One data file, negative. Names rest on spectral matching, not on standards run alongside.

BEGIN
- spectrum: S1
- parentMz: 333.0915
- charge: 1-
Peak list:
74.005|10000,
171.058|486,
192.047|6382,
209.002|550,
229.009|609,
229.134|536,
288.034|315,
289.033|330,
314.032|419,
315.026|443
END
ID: Neutral formula C16H18N2O4S ([M-H]-); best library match Penicillin G, SMILES CC1(C)SC2C(NC(=O)Cc3ccccc3)C(=O)N2C1C(=O)O. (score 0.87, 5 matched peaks). RT = 655 s Energy setting: 30.
Assigned peaks: 171.058 C7H11N2OS- (loss of C9H6O3) | 192.047 C10H10NOS- (loss of C6H7NO3)

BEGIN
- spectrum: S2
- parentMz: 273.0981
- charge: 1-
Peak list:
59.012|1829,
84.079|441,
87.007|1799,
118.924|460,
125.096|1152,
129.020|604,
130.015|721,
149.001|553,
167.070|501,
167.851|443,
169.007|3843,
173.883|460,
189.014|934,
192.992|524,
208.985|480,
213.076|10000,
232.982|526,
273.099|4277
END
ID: The ion is C12H17O7-. RT = 452 s Energy setting: 30.
Assigned peaks: 59.012 C2H3O2- | 87.007 C3H3O3- (loss of C9H14O4) | 125.096 C8H13O- (loss of C4H4O6) | 167.070 C9H11O3- (loss of C3H6O4) | 213.076 C10H13O5- (loss of C2H4O2)

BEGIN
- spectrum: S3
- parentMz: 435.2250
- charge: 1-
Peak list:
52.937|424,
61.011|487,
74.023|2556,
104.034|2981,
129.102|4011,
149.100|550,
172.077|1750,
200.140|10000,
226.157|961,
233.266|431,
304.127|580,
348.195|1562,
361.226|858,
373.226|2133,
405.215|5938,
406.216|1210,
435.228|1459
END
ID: Likely formula C21H32N4O6 ([M-H]-, ion C21H31N4O6-). RT = 452 s Energy setting: 30.
Assigned peaks: 74.023 C2H4NO2- | 104.034 C3H6NO3- | 129.102 C6H13N2O- | 226.157 C16H20N- | 304.127 C15H18N3O4- (loss of C6H13NO2)

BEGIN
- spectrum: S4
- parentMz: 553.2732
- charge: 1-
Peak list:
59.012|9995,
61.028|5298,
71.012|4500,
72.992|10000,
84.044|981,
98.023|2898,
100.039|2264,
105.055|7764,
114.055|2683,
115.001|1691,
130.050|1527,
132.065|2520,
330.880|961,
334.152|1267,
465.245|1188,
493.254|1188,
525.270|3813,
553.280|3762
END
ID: The ion is C22H41N4O12-. RT = 593 s Energy setting: 30.
Assigned peaks: 59.012 C2H3O2- | 61.028 C2H5O2- | 72.992 C2HO3- | 84.044 C4H6NO- | 100.039 C4H6NO2- | 105.055 C4H9O3- | 114.055 C5H8NO2- | 130.050 C5H8NO3- | 132.065 C5H10NO3-

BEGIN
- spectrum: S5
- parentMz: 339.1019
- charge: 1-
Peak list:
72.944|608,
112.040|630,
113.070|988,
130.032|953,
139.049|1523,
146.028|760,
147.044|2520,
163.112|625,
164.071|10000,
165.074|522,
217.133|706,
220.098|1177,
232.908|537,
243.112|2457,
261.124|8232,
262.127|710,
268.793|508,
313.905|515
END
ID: Likely formula C15H20N2O5S ([M-H]-, ion C15H19N2O5S-). Class: Carboxylic acids and derivatives. RT = 465 s Energy setting: 30.
Assigned peaks: 112.040 C5H6NO2- | 113.070 C5H9N2O- | 130.032 C5H8NOS- | 146.028 C5H8NO2S- (loss of C10H11NO3) | 147.044 C9H7O2- (loss of C6H12N2O3S) | 163.112 C11H15O- (loss of C4H4N2O4S) | 164.071 C9H10NO2- (loss of C6H9NO3S) | 217.133 C13H17N2O- (loss of C2H2O4S) | 243.112 C14H15N2O2- (loss of CH4O3S)

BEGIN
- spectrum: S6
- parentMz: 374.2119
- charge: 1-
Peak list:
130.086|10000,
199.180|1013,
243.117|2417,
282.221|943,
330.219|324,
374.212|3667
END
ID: The ion is C17H32N3O4S-. RT = 536 s Energy setting: 30.
Assigned peaks: 130.086 C6H12NO2- | 199.180 C11H23N2O- (loss of C6H9NO3S) | 374.212 C17H32N3O4S- precursor

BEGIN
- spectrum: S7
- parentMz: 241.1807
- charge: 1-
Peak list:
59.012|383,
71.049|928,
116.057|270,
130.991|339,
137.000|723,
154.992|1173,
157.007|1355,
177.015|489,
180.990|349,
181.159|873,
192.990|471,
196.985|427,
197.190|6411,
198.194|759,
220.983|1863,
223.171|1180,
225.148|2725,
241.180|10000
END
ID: The ion is C14H25O3-. RT = 957 s Energy setting: 30.
Assigned peaks: 59.012 C2H3O2- (loss of C12H22O) | 181.159 C12H21O- (loss of C2H4O2) | 197.190 C13H25O- (loss of CO2) | 225.148 C13H21O3- (loss of CH4) | 241.180 C14H25O3- precursor

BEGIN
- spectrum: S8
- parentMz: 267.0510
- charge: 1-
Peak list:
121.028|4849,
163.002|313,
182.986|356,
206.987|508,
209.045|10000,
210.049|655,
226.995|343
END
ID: Likely formula C12H12O7 ([M-H]-, ion C12H11O7-). Class: Benzene and substituted derivatives. RT = 524 s Energy setting: 30.
Assigned peaks: 121.028 C7H5O2- (loss of C5H6O5) | 209.045 C10H9O5- (loss of C2H2O2)
Candidates for C12H12O7 [M-H]-, with the chance of each: O=C(O)COC(=O)c1ccc(C(=O)OCCO)cc1 (in silico): 0.14 | other: 0.86

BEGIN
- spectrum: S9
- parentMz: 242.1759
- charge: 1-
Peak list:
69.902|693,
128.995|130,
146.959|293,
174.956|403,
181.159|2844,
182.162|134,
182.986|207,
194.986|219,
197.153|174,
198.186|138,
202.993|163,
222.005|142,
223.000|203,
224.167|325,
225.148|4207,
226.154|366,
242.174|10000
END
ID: Likely formula C13H25NO3 ([M-H]-, ion C13H24NO3-). RT = 802 s Energy setting: 30.
Assigned peaks: 181.159 C12H21O- (loss of CH3NO2) | 197.153 C12H21O2- (loss of CH3NO) | 225.148 C13H21O3- (loss of NH3) | 242.174 C13H24NO3- precursor
Candidates for C13H25NO3 [M-H]-, with the chance of each: 13-amino-13-oxotridecanoic acid, NC(=O)CCCCCCCCCCCC(=O)O (in silico): 0.18 | other: 0.82

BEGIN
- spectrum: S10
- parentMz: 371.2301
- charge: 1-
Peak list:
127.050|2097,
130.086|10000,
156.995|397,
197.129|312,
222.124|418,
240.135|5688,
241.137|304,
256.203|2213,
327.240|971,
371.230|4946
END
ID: The ion is C17H31N4O5-. RT = 522 s Energy setting: 30.
Assigned peaks: 127.050 C5H7N2O2- | 130.086 C6H12NO2- | 371.230 C17H31N4O5- precursor

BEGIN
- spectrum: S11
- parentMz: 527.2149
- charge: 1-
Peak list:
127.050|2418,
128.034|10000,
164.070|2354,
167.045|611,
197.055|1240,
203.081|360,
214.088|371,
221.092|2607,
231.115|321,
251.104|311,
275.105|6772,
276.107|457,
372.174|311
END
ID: Likely formula C26H32N4O8 ([M-H]-, ion C26H31N4O8-). RT = 492 s Energy setting: 30.
Assigned peaks: 127.050 C5H7N2O2- | 128.034 C5H6NO3- | 164.070 C9H10NO2- | 167.045 C7H7N2O3- | 197.055 C8H9N2O4- | 221.092 C11H13N2O3- | 275.105 C19H15O2-
Candidates for C26H32N4O8 [M-H]-, with the chance of each: NC(Cc1ccccc1)C(=O)NC(CO)C(=O)NC(CCC(=O)O)C(=O)NC(Cc1ccccc1)C(=O)O (in silico): 0.14 | other: 0.86

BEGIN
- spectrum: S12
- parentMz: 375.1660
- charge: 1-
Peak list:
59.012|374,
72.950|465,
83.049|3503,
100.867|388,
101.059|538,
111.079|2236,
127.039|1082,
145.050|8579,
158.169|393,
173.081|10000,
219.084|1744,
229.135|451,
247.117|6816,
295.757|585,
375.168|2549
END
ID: The ion is C17H27O9-. RT = 632 s Energy setting: 30.
Assigned peaks: 83.049 C5H7O- | 101.059 C5H9O2- | 127.039 C6H7O3- | 145.050 C6H9O4- | 173.081 C8H13O4- | 247.117 C11H19O6- (loss of C6H8O3)

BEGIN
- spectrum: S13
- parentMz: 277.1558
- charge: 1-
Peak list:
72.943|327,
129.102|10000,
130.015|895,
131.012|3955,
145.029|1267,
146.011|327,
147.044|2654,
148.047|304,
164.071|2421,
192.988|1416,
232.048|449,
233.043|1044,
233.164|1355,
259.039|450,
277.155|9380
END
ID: The ion is C15H21N2O3-. RT = 451 s Energy setting: 30.
Assigned peaks: 129.102 C6H13N2O- (loss of C9H8O2) | 145.029 C9H5O2- (loss of C6H16N2O) | 147.044 C9H7O2- (loss of C6H14N2O) | 164.071 C9H10NO2- (loss of C6H11NO) | 233.164 C14H21N2O- (loss of CO2) | 277.155 C15H21N2O3- precursor

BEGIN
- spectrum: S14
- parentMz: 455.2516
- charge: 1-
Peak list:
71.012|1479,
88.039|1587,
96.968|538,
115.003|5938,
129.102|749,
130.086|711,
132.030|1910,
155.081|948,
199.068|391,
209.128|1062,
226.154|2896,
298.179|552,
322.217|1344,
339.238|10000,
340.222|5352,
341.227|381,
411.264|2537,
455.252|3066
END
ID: Likely formula C21H36N4O7 ([M-H]-, ion C21H35N4O7-). RT = 428 s Energy setting: 30.
Assigned peaks: 88.039 C3H6NO2- | 115.003 C4H3O4- | 129.102 C6H13N2O- | 130.086 C6H12NO2- | 132.030 C4H6NO4- | 155.081 C7H11N2O2- | 209.128 C11H17N2O2- | 226.154 C11H20N3O2- | 298.179 C19H24NO2- (loss of C2H11N3O5) | 340.222 C17H30N3O4- (loss of C4H5NO3) | 455.252 C21H35N4O7- precursor

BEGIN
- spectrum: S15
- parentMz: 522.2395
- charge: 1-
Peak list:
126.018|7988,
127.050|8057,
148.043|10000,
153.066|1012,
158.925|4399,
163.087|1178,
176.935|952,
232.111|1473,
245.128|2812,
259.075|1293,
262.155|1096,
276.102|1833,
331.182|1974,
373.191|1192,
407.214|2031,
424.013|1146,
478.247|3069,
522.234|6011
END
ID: Likely formula C24H37N5O6S ([M-H]-, ion C24H36N5O6S-). RT = 466 s Energy setting: 30.
Assigned peaks: 126.018 C5H4NO3- | 127.050 C5H7N2O2- | 148.043 C5H10NO2S- | 153.066 C7H9N2O2- | 163.087 C9H11N2O- | 245.128 C14H17N2O2- | 259.075 C18H11O2- | 262.155 C16H22O3-• | 331.182 C19H27N2OS- (loss of C5H9N3O5) | 407.214 C21H31N2O6- (loss of C3H5N3S) | 522.234 C24H36N5O6S- precursor
Candidates for C24H37N5O6S [M-H]-, with the chance of each: CSCCC(NC(=O)C(CCC(N)=O)NC(=O)C(NC(=O)C(N)Cc1ccccc1)C(C)C)C(=O)O (in silico): 0.19 | other: 0.81

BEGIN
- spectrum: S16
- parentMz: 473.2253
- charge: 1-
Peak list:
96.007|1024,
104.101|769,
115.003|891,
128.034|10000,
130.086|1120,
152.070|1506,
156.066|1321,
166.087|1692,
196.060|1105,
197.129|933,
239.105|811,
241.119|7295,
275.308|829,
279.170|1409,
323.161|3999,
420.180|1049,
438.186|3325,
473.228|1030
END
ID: Likely formula C20H34N4O9 ([M-H]-, ion C20H33N4O9-). Class: Polypeptides. RT = 492 s Energy setting: 30.
Assigned peaks: 115.003 C4H3O4- | 128.034 C5H6NO3- | 130.086 C6H12NO2- | 152.070 C8H10NO2- | 156.066 C7H10NO3- | 166.087 C9H12NO2- | 196.060 C9H10NO4- | 241.119 C14H15N3O-• | 279.170 C15H23N2O3- (loss of C5H10N2O6) | 323.161 C19H21N3O2-•

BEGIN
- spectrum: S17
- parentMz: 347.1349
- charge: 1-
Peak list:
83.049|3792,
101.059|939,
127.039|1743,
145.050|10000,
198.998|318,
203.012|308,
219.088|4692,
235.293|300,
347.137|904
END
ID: The ion is C15H23O9-. RT = 527 s Energy setting: 30.
Assigned peaks: 83.049 C5H7O- | 101.059 C5H9O2- | 127.039 C6H7O3- | 145.050 C6H9O4-

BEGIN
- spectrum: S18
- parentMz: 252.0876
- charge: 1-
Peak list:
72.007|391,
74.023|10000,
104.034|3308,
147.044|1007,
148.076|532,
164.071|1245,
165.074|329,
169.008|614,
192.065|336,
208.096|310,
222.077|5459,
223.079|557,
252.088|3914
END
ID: Likely formula C12H15NO5 ([M-H]-, ion C12H14NO5-). RT = 435 s Energy setting: 30.
Assigned peaks: 74.023 C2H4NO2- (loss of C10H10O3) | 104.034 C3H6NO3- (loss of C9H8O2) | 147.044 C9H7O2- (loss of C3H7NO3) | 148.076 C9H10NO- (loss of C3H4O4) | 164.071 C9H10NO2- (loss of C3H4O3) | 252.088 C12H14NO5- precursor
Candidates for C12H15NO5 [M-H]-, with the chance of each: O=C(NC(Cc1ccccc1)C(=O)O)C(O)CO (in silico): 0.20 | COc1ccc(CC(=O)NC(CO)C(=O)O)cc1: 0.03 | other: 0.77

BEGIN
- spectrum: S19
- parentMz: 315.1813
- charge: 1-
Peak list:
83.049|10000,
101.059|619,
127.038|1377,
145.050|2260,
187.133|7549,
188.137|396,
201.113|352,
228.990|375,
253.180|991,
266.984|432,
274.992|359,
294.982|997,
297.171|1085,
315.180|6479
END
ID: Likely formula C16H28O6 ([M-H]-, ion C16H27O6-). RT = 828 s Energy setting: 30.
Assigned peaks: 83.049 C5H7O- | 101.059 C5H9O2- | 127.038 C6H7O3- (loss of C10H20O3) | 145.050 C6H9O4- (loss of C10H18O2) | 187.133 C10H19O3- (loss of C6H8O3) | 315.180 C16H27O6- precursor
Candidates for C16H28O6 [M-H]-, with the chance of each: O=C(O)CCCCCCCCCOC(=O)CCCCC(=O)O (in silico): 0.15 | 2-hydroxy-2-(9-hydroxynonyl)-1,3-dioxonane-4,9-dione, O=C1CCCCC(=O)OC(O)(CCCCCCCCCO)O1: 0.08 | 2-hydroxy-2-(5-hydroxynonan-5-yl)-1,3-dioxonane-4,9-dione, CCCCC(O)(CCCC)C1(O)OC(=O)CCCCC(=O)O1: 0.03 | other: 0.74

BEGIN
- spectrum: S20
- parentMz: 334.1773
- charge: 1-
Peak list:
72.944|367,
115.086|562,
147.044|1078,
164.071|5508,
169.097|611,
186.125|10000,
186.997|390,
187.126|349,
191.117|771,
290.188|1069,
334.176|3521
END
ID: Likely formula C17H25N3O4 ([M-H]-, ion C17H24N3O4-). RT = 456 s Energy setting: 30.
Assigned peaks: 115.086 C5H11N2O- | 147.044 C9H7O2- (loss of C8H17N3O2) | 164.071 C9H10NO2- (loss of C8H14N2O2) | 169.097 C8H13N2O2- (loss of C9H11NO2) | 191.117 C11H15N2O- (loss of C6H9NO3) | 334.176 C17H24N3O4- precursor
Candidates for C17H25N3O4 [M-H]-, with the chance of each: Gly-Leu-Phe, CC(C)CC(NC(=O)CN)C(=O)NC(Cc1ccccc1)C(=O)O: 0.07 | Gly-Ile-Phe, CCC(C)C(NC(=O)CN)C(=O)NC(Cc1ccccc1)C(=O)O: 0.04 | other: 0.89

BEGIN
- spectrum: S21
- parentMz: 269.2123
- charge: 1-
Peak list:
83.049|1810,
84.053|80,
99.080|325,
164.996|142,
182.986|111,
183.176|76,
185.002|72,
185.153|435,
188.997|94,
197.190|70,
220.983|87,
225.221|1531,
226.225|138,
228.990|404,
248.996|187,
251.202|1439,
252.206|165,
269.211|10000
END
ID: Likely formula C16H30O3 ([M-H]-, ion C16H29O3-). RT = 990 s Energy setting: 30.
Assigned peaks: 83.049 C5H7O- (loss of C11H22O2) | 99.080 C6H11O- (loss of C10H18O2) | 185.153 C11H21O2- (loss of C5H8O) | 225.221 C15H29O- (loss of CO2) | 269.211 C16H29O3- precursor
Candidates for C16H30O3 [M-H]-, with the chance of each: 6-oxohexadecanoic acid, CCCCCCCCCCC(=O)CCCCC(=O)O (in silico): 0.15 | other: 0.85

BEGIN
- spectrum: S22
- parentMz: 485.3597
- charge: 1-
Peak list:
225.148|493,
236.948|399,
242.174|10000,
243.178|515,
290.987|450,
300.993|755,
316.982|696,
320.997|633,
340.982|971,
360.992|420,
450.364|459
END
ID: The ion is C26H49N2O6-. Class: Fatty Acyls. This ion alone may not settle the call. RT = 774 s Energy setting: 30.
Assigned peaks: 225.148 C13H21O3- | 242.174 C13H24NO3-

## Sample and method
Species: Homo sapiens
Mass spectrometer: Agilent 6545 QTOF
Sample metadata: genotype: KDM2B knockdown (shKDM2B); material: breast cancer cells; strain: MDA-MB-231; extract: 80% methanol; chromatography: Reversed phase; Agilent InfityLab Poroshell 120 SB-C18 (100 x 2.1mm, 2.7um)
Project: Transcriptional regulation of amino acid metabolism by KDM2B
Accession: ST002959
